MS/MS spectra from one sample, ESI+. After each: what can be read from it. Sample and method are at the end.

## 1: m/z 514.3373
57.071 0.17 <C4H9+> | 71.087 0.08 <C5H11+> | 73.029 0.33 <C3H5O2+> | 85.102 0.05 <C6H13+> | 87.045 0.13 <C4H7O2+> | 89.061 0.10 | 100.113 0.03 | 105.070 0.05 <C8H9+> | 115.039 1.00 <C5H7O3+> | 116.043 0.06 | 121.065 0.21 <C8H9O+> | 133.086 0.06 | 135.021 0.05 | 147.081 0.05 <C10H11O+> | 165.091 0.21 <C10H13O2+> | 209.118 0.07 <C12H17O3+> | 233.190 0.11 <C16H25O+> | 247.118 0.04 | 277.216 0.11 <C18H29O2+>
Call: Ion C27H48NO8+, likely [M+NH4]+ of C27H44O8; structure open. Retention 948 s.

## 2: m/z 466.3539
57.071 0.05 <C4H9+> | 69.071 0.04 | 71.087 0.09 <C5H11+> | 81.034 0.07 <C5H5O+> | 81.071 0.04 <C6H9+> | 83.087 0.04 | 85.102 0.08 <C6H13+> | 87.045 0.04 | 89.061 0.24 | 90.092 0.07 | 95.086 0.07 <C7H11+> | 100.113 0.13 | 105.071 0.06 <C8H9+> | 107.086 0.05 <C8H11+> | 109.102 0.10 <C8H13+> | 115.039 0.04 | 119.086 0.04 <C9H11+> | 121.101 0.05 <C9H13+> | 133.086 0.04 | 135.117 0.06 <C10H15+> | 137.097 0.04 | 147.117 0.04 <C11H15+> | 149.133 0.04 <C11H17+> | 161.133 0.06 <C12H17+> | 175.148 0.03 | 195.138 0.05 <C12H19O2+> | 203.180 0.06 <C15H23+> | 215.179 0.06 <C16H23+> | 219.138 0.05 <C14H19O2+> | 221.154 0.05 <C14H21O2+> | 247.169 0.05 <C16H23O2+> | 275.202 0.04 <C18H27O2+> | 321.259 0.05 <C24H33+> | 339.268 0.07 | 357.279 1.00 <C24H37O2+> | 358.282 0.28
Call: Ion C27H48NO5+, likely [M+NH4]+ of C27H44O5; structure open. Class: Steroids and steroid derivatives. Retention 950 s.

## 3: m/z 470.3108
57.071 0.21 <C4H9+> | 71.087 0.04 <C5H11+> | 73.029 0.30 <C3H5O2+> | 87.045 0.14 <C4H7O2+> | 89.061 0.06 | 115.039 1.00 <C5H7O3+> | 116.043 0.05 | 121.065 0.24 <C8H9O+> | 133.086 0.03 | 147.081 0.05 <C10H11O+> | 165.091 0.27 <C10H13O2+> | 166.095 0.03 | 209.117 0.03 | 233.190 0.08 <C16H25O+> | 247.118 0.04 <C11H19O6+> | 277.216 0.10 <C18H29O2+>
Call: Ion C25H44NO7+, likely [M+NH4]+ of C25H40O7; structure open. Class: Benzene and substituted derivatives. Retention 955 s.

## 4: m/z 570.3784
57.071 0.05 <C4H9+> | 71.087 0.06 <C5H11+> | 83.086 0.03 | 85.102 0.05 <C6H13+> | 86.061 0.04 | 87.045 0.04 <C4H7O2+> | 89.061 0.07 | 95.086 0.04 | 100.113 0.19 | 105.071 1.00 <C8H9+> | 106.074 0.08 | 117.055 0.04 <C5H9O3+> | 119.086 0.04 | 196.061 0.03 | 227.143 0.04 <C16H19O+> | 317.227 0.13 <C24H29+> | 318.231 0.03 | 325.251 0.04 | 335.237 0.74 <C24H31O+> | 336.241 0.19 | 353.247 0.85 <C24H33O2+> | 354.251 0.22 | 355.256 0.03 | 395.256 0.03 | 413.267 0.07 | 457.310 0.41 <C32H41O2+> | 458.313 0.14 | 459.319 0.03 | 475.321 0.23 <C32H43O3+ loss of C2H9NO3> | 476.325 0.08 | 483.348 0.05 <C31H47O4+ loss of C3H5NO2> | 517.331 0.05 <C34H45O4+ loss of 2 H2O + NH3>
Call: Ion C34H52NO6+, likely [M+NH4]+ of C34H48O6; structure open. Retention 955 s.

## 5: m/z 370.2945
57.071 0.20 <C4H9+> | 69.071 0.07 <C5H9+> | 71.087 0.63 <C5H11+> | 72.090 0.06 | 73.030 0.16 <C3H5O2+> | 81.071 0.13 <C6H9+> | 83.086 0.07 <C6H11+> | 85.102 0.32 <C6H13+> | 89.061 0.92 | 93.071 0.09 <C7H9+> | 95.086 0.24 <C7H11+> | 97.102 0.05 <C7H13+> | 100.113 0.07 | 105.070 0.05 <C8H9+> | 107.086 0.14 <C8H11+> | 109.102 0.19 <C8H13+> | 111.117 0.06 <C8H15+> | 121.065 1.00 <C8H9O+> | 121.102 0.16 <C9H13+> | 122.069 0.08 | 123.117 0.11 <C9H15+> | 133.086 0.45 | 135.117 0.16 <C10H15+> | 139.076 0.15 <C8H11O2+> | 147.081 0.07 <C10H11O+> | 149.133 0.20 <C11H17+> | 163.149 0.11 <C12H19+> | 165.091 0.92 <C10H13O2+> | 166.095 0.11 | 183.102 0.05 <C10H15O3+> | 205.195 0.28 <C15H25+> | 206.199 0.05 | 209.118 0.05 | 227.128 0.69 <C12H19O4+> | 228.131 0.08 | 240.268 0.06 <C16H34N+>
Call: Ion formula C21H40NO4+; adduct and structure open. Class: Phenol ethers. Retention 957 s.

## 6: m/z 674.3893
57.071 0.04 | 59.050 0.06 <C3H7O+> | 71.086 0.04 | 73.066 0.06 <C4H9O+> | 87.045 0.15 <C4H7O2+> | 89.060 0.07 | 100.113 0.14 | 105.070 0.04 <C8H9+> | 107.050 0.22 <C7H7O+> | 111.067 0.04 | 115.076 0.04 <C6H11O2+> | 117.055 0.03 | 119.086 0.10 <C9H11+> | 149.060 0.36 <C9H9O2+> | 163.112 0.19 <C11H15O+> | 205.123 0.22 <C13H17O2+> | 217.071 0.04 <C9H13O6+> | 219.174 0.29 <C15H23O+> | 220.177 0.05 | 295.118 0.10 <C15H19O6+> | 323.113 1.00 <C16H19O7+> | 324.116 0.16 | 379.175 0.14 <C20H27O7+> | 443.169 0.35 <C24H27O8+> | 444.172 0.10 | 471.165 0.32 | 472.168 0.09
Call: Ion C37H56NO10+, likely [M+NH4]+ of C37H52O10; structure open. Class: Benzene and substituted derivatives. Retention 959 s.

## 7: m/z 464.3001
57.071 0.22 <C4H9+> | 69.071 0.19 <C5H9+> | 71.086 0.35 <C5H11+> | 73.029 0.18 <C3H5O2+> | 74.097 0.29 | 81.034 1.00 <C5H5O+> | 81.071 0.12 <C6H9+> | 85.102 0.24 <C6H13+> | 87.045 0.25 <C4H7O2+> | 89.061 0.54 | 90.092 0.36 | 95.050 0.21 <C6H7O+> | 95.086 0.52 <C7H11+> | 100.113 0.27 | 105.070 0.27 <C8H9+> | 107.086 0.24 <C8H11+> | 109.102 0.61 <C8H13+> | 115.039 0.41 <C5H7O3+> | 115.076 0.12 <C6H11O2+> | 119.086 0.16 <C9H11+> | 121.102 0.28 <C9H13+> | 135.081 0.16 <C9H11O+> | 137.097 0.17 <C9H13O+> | 149.096 0.29 <C10H13O+> | 149.133 0.15 <C11H17+> | 161.096 0.13 <C11H13O+> | 175.075 0.14 <C11H11O2+> | 175.112 0.23 <C12H15O+> | 187.112 0.13 <C13H15O+> | 201.128 0.24 <C14H17O+> | 203.180 0.35 <C15H23+> | 219.138 0.41 <C14H19O2+> | 231.138 0.21 <C15H19O2+> | 231.174 0.12 <C16H23O+> | 295.206 0.19 | 313.216 0.20 <C21H29O2+>
Call: Ion formula C26H42NO6+; adduct and structure open. Retention 960 s.

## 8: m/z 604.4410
57.071 0.18 <C4H9+> | 59.050 0.26 <C3H7O+> | 69.071 0.12 <C5H9+> | 71.087 0.38 <C5H11+> | 73.029 0.20 <C3H5O2+> | 73.066 0.08 <C4H9O+> | 81.071 0.12 <C6H9+> | 83.086 0.17 <C6H11+> | 85.102 0.27 <C6H13+> | 87.045 0.37 <C4H7O2+> | 89.061 1.00 | 90.064 0.04 | 90.092 0.04 | 95.086 0.10 <C7H11+> | 100.113 0.49 | 105.070 0.13 <C8H9+> | 109.102 0.12 <C8H13+> | 111.117 0.04 | 115.076 0.17 <C6H11O2+> | 117.055 0.13 <C5H9O3+> | 117.091 0.11 <C6H13O2+> | 119.086 0.10 <C9H11+> | 121.065 0.25 <C8H9O+> | 133.086 0.54 | 135.081 0.11 <C9H11O+> | 135.117 0.04 | 147.081 0.04 <C10H11O+> | 149.133 0.04 <C11H17+> | 165.091 0.21 <C10H13O2+> | 177.112 0.10 | 227.084 0.12 | 261.222 0.23 <C18H29O+> | 305.247 0.26 <C20H33O2+> | 306.252 0.04 | 515.312 0.09 | 517.329 0.15
Call: Ion formula C32H62NO9+; adduct and structure open. Retention 960 s.

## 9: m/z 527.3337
57.071 0.03 <C4H9+> | 59.050 0.02 | 69.071 0.02 <C5H9+> | 71.087 0.09 <C5H11+> | 73.029 0.03 <C3H5O2+> | 83.086 0.03 <C6H11+> | 85.102 0.04 <C6H13+> | 87.045 0.05 <C4H7O2+> | 89.061 0.08 | 95.086 0.03 <C7H11+> | 100.113 0.27 | 101.061 0.02 | 101.116 0.04 | 105.070 0.05 <C8H9+> | 109.102 0.02 | 115.039 0.06 <C5H7O3+> | 115.076 0.02 <C6H11O2+> | 117.055 0.02 <C5H9O3+> | 121.065 0.02 | 133.087 0.04 | 134.118 0.03 | 135.021 0.07 | 135.081 0.05 <C9H11O+> | 137.018 0.23 | 173.096 0.03 <C12H13O+> | 228.087 0.02 | 229.080 0.07 | 279.196 0.02 | 396.289 0.02 | 439.318 0.06 <C27H44NaO3+ loss of C3H4O3> | 467.313 0.57 <C28H44NaO4+ loss of C2H4O2> | 468.317 0.19 | 469.324 0.02 | 485.323 0.03 | 493.255 0.03 | 527.335 1.00 <C30H48NaO6+ precursor>
Call: Ion C30H48NaO6+, likely [M+Na]+ of C30H48O6; structure open. Retention 963 s.

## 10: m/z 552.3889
57.071 0.07 <C4H9+> | 71.087 0.10 <C5H11+> | 73.066 0.14 <C4H9O+> | 81.071 0.05 <C6H9+> | 85.102 0.08 <C6H13+> | 89.061 0.21 | 95.086 0.07 <C7H11+> | 101.060 0.08 <C5H9O2+> | 105.070 0.08 <C8H9+> | 109.102 0.06 <C8H13+> | 119.086 0.05 <C9H11+> | 121.102 0.05 <C9H13+> | 135.117 0.08 <C10H15+> | 143.071 1.00 | 144.074 0.07 | 147.117 0.06 <C11H15+> | 149.133 0.06 <C11H17+> | 161.133 0.09 <C12H17+> | 175.148 0.06 <C13H19+> | 201.164 0.06 <C15H21+> | 203.180 0.06 <C15H23+> | 215.179 0.08 <C16H23+> | 247.170 0.07 <C16H23O2+> | 275.201 0.06 <C18H27O2+> | 311.273 0.07 <C23H35+> | 321.259 0.16 | 322.263 0.05 | 339.269 0.33 | 340.272 0.10 | 357.279 0.99 <C24H37O2+> | 358.282 0.24 | 411.326 0.19 <C28H43O2+> | 412.329 0.06 | 429.335 0.14 | 499.343 0.34 <C31H47O5+ loss of 2 H2O + NH3> | 500.344 0.14
Call: Ion C31H54NO7+, likely [M+NH4]+ of C31H50O7; structure open. Class: Steroids and steroid derivatives. Retention 967 s.

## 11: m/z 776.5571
55.055 0.16 | 57.035 0.14 <C3H5O+> | 57.071 0.22 <C4H9+> | 67.055 0.70 <C5H7+> | 69.034 0.17 <C4H5O+> | 69.071 0.31 <C5H9+> | 71.087 0.28 <C5H11+> | 79.055 0.52 <C6H7+> | 81.071 0.71 <C6H9+> | 83.086 0.20 <C6H11+> | 85.102 0.19 <C6H13+> | 91.055 0.52 <C7H7+> | 93.071 0.63 <C7H9+> | 95.086 0.54 <C7H11+> | 97.066 0.24 <C6H9O+> | 97.102 0.17 <C7H13+> | 105.071 0.43 <C8H9+> | 107.086 0.37 <C8H11+> | 109.102 0.28 <C8H13+> | 117.070 0.19 <C9H9+> | 119.086 0.37 <C9H11+> | 120.967 0.31 | 121.102 0.36 <C9H13+> | 131.086 0.22 <C10H11+> | 133.101 0.25 <C10H13+> | 135.117 0.19 <C10H15+> | 145.101 0.15 <C11H13+> | 164.009 0.35 | 184.074 0.61 <C5H15NO4P+> | 294.316 0.40 <C20H40N+> | 307.300 0.24 <C21H39O+> | 385.274 1.00 | 386.277 0.26 | 389.304 0.15 <C25H41O3+> | 392.292 0.34 <C20H43NO4P+> | 774.537 0.16
Call: Ion formula C45H79NO7P+; adduct and structure open. Class: Glycerophospholipids. Retention 968 s.

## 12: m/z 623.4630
59.050 0.12 <C3H7O+> | 76.040 0.22 <C2H6NO2+> | 87.045 0.07 <C4H7O2+> | 89.061 0.06 | 90.092 0.04 <C4H12NO+> | 105.070 0.12 <C8H9+> | 115.076 0.05 <C6H11O2+> | 117.092 0.05 <C6H13O2+> | 134.097 0.04 <C9H12N+> | 143.070 0.05 | 159.117 0.05 <C12H15+> | 161.133 0.04 <C12H17+> | 174.149 0.62 <C9H20NO2+> | 175.152 0.07 | 199.148 0.06 <C15H19+> | 209.133 0.16 <C16H17+> | 211.149 0.05 <C16H19+> | 213.164 0.11 <C16H21+> | 225.164 0.05 <C17H21+> | 227.143 0.14 <C16H19O+> | 227.178 0.09 | 229.158 0.06 <C16H21O+> | 241.159 0.04 <C17H21O+> | 241.194 0.04 | 256.191 0.13 <C14H26NO3+> | 319.242 0.40 <C24H31+> | 320.246 0.10 | 337.253 1.00 <C24H33O+> | 338.256 0.27 | 339.267 0.09 <C19H35N2O3+> | 357.278 0.05 <C24H37O2+> | 366.279 0.05 | 394.274 0.07 | 510.394 0.82 <C33H52NO3+> | 511.399 0.32 | 512.403 0.05
Call: Ion C35H63N2O7+, likely [M+NH4]+ of C35H59NO7; structure open. Class: Steroids and steroid derivatives. Retention 972 s.

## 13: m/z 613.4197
57.071 0.07 <C4H9+> | 59.050 0.10 <C3H7O+> | 71.087 0.12 <C5H11+> | 73.066 0.04 <C4H9O+> | 85.102 0.07 <C6H13+> | 87.045 0.15 <C4H7O2+> | 89.061 0.23 | 105.071 1.00 <C8H9+> | 106.074 0.08 | 109.102 0.03 | 115.076 0.10 <C6H11O2+> | 134.097 0.07 <C9H12N+> | 135.117 0.04 <C10H15+> | 147.117 0.03 | 149.133 0.04 <C11H17+> | 161.133 0.06 <C12H17+> | 175.148 0.09 <C13H19+> | 180.102 0.53 <C10H14NO2+> | 181.106 0.06 | 201.164 0.12 <C15H21+> | 215.180 0.06 <C16H23+> | 257.192 0.04 <C18H25O+> | 262.143 0.09 <C15H20NO3+> | 321.258 0.18 <C24H33+> | 322.261 0.05 | 339.268 0.33 <C24H35O+> | 340.272 0.08 | 356.222 0.04 | 396.291 0.05 <C26H38NO2+> | 485.324 0.32 | 518.363 0.39 <C34H48NO3+ loss of C2H9NO3> | 519.365 0.17 | 524.372 0.10 | 525.375 0.05 | 526.327 0.11 | 527.329 0.09
Call: Ion C36H57N2O6+, likely [M+NH4]+ of C36H53NO6; structure open. Class: Steroids and steroid derivatives. Retention 972 s.

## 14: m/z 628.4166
57.070 0.06 <C4H9+> | 59.049 0.04 | 71.085 0.10 <C5H11+> | 73.028 0.03 | 85.101 0.08 <C6H13+> | 87.044 0.04 | 89.059 0.13 | 90.091 0.03 | 95.085 0.03 | 105.069 0.05 <C8H9+> | 133.087 0.05 | 135.080 0.04 <C9H11O+> | 568.398 1.00 <C33H55NNaO5+ loss of C2H4O2> | 569.402 0.39 | 570.406 0.07 | 628.418 0.39 <C35H59NNaO7+ precursor>
Call: Ion C35H59NNaO7+, likely [M+Na]+ of C35H59NO7; structure open. Another ion of the same compound would help confirm this. Retention 973 s.

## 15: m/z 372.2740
55.055 0.05 <C4H7+> | 57.071 0.04 | 67.055 0.10 <C5H7+> | 69.071 0.15 <C5H9+> | 71.087 0.06 <C5H11+> | 73.029 0.07 <C3H5O2+> | 81.071 0.73 <C6H9+> | 82.074 0.04 | 83.086 0.19 <C6H11+> | 85.066 0.04 | 89.061 0.16 | 95.086 0.81 <C7H11+> | 96.090 0.06 | 97.102 0.10 <C7H13+> | 109.102 1.00 <C8H13+> | 110.105 0.09 | 121.065 0.04 <C8H9O+> | 123.117 0.25 <C9H15+> | 133.086 0.09 | 141.128 0.08 <C9H17O+> | 165.164 0.24 <C12H21+> | 166.167 0.03 | 283.264 0.03
Call: Ion C20H38NO5+, likely [M+NH4]+ of C20H34O5; structure open. Retention 974 s.

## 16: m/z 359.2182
57.071 0.04 <C4H9+> | 71.086 0.05 <C5H11+> | 81.071 0.11 <C6H9+> | 83.086 0.07 <C6H11+> | 87.045 0.06 <C4H7O2+> | 89.060 0.05 | 95.086 0.13 <C7H11+> | 97.102 0.04 <C7H13+> | 105.071 0.73 <C8H9+> | 107.086 0.04 <C8H11+> | 109.102 0.10 <C8H13+> | 113.060 0.04 <C6H9O2+> | 115.076 0.04 <C6H11O2+> | 119.086 0.04 <C9H11+> | 123.117 0.05 <C9H15+> | 129.019 0.05 <C5H5O4+> | 135.117 0.04 <C10H15+> | 147.117 0.03 <C11H15+> | 161.133 0.06 <C12H17+> | 179.143 0.04 <C12H19O+> | 215.180 0.04 <C16H23+> | 357.280 0.10 | 359.220 1.00 <C20H32NaO4+ precursor>
Call: Ion C20H32NaO4+, likely [M+Na]+ of C20H32O4; structure open. Retention 980 s.

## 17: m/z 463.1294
57.071 0.03 | 71.087 0.05 <C5H11+> | 73.048 0.08 | 89.061 0.05 | 91.058 0.24 <C4H11S+> | 95.086 0.04 | 105.071 0.10 | 109.102 0.05 <C8H13+> | 115.076 0.03 | 149.045 0.03 | 167.055 0.18 | 207.033 0.03 | 223.064 0.79 | 224.064 0.15 | 225.043 0.42 | 226.043 0.07 | 281.051 0.09 | 285.010 0.15 | 286.011 0.03 | 299.062 1.00 <C16H13NO3S+•> | 300.063 0.24 | 301.059 0.11 <C16H8F3N2O+> | 355.070 0.11 <C19H10F3N2O2+> | 356.070 0.04 | 359.027 0.04
Call: Ion formula C23H22F3N2O3S+; adduct and structure open. Retention 983 s.

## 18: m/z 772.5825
57.071 0.63 <C4H9+> | 59.050 0.22 <C3H7O+> | 67.055 0.36 <C5H7+> | 69.071 0.44 <C5H9+> | 71.087 0.88 <C5H11+> | 73.066 0.25 <C4H9O+> | 81.071 0.54 <C6H9+> | 83.086 0.62 <C6H11+> | 85.102 0.61 <C6H13+> | 87.045 0.18 <C4H7O2+> | 89.061 1.00 | 93.071 0.19 <C7H9+> | 95.086 0.66 <C7H11+> | 97.102 0.45 <C7H13+> | 99.117 0.12 <C7H15+> | 100.113 0.57 <C6H14N+> | 105.070 0.12 <C8H9+> | 109.102 0.46 <C8H13+> | 111.117 0.22 <C8H15+> | 117.091 0.20 <C6H13O2+> | 119.086 0.15 <C9H11+> | 120.967 0.18 | 121.102 0.22 <C9H13+> | 123.117 0.20 <C9H15+> | 133.086 0.25 | 135.117 0.18 <C10H15+> | 149.133 0.12 <C11H17+> | 164.008 0.15 | 167.980 0.15 | 184.074 0.42 <C5H15NO4P+> | 227.084 0.15 <C11H16O3P+> | 265.252 0.12 <C18H33O+> | 309.279 0.72 <C20H37O2+> | 311.294 0.45 | 631.566 0.78 <C41H75O4+> | 632.569 0.28
Call: Ion formula C43H83NO8P+; adduct and structure open. Class: Glycerophospholipids. Retention 984 s.

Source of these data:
Sample origin: Fusarium fujikuroi
Instrument: Q Exactive
Material: culture extract
Medium: high-nitrogen ICI medium (60 mM NH4NO3)
Treatment: unconditioned medium control
Title: Fusarium
Tags: Co-Culture 10% ICI 100% ICI
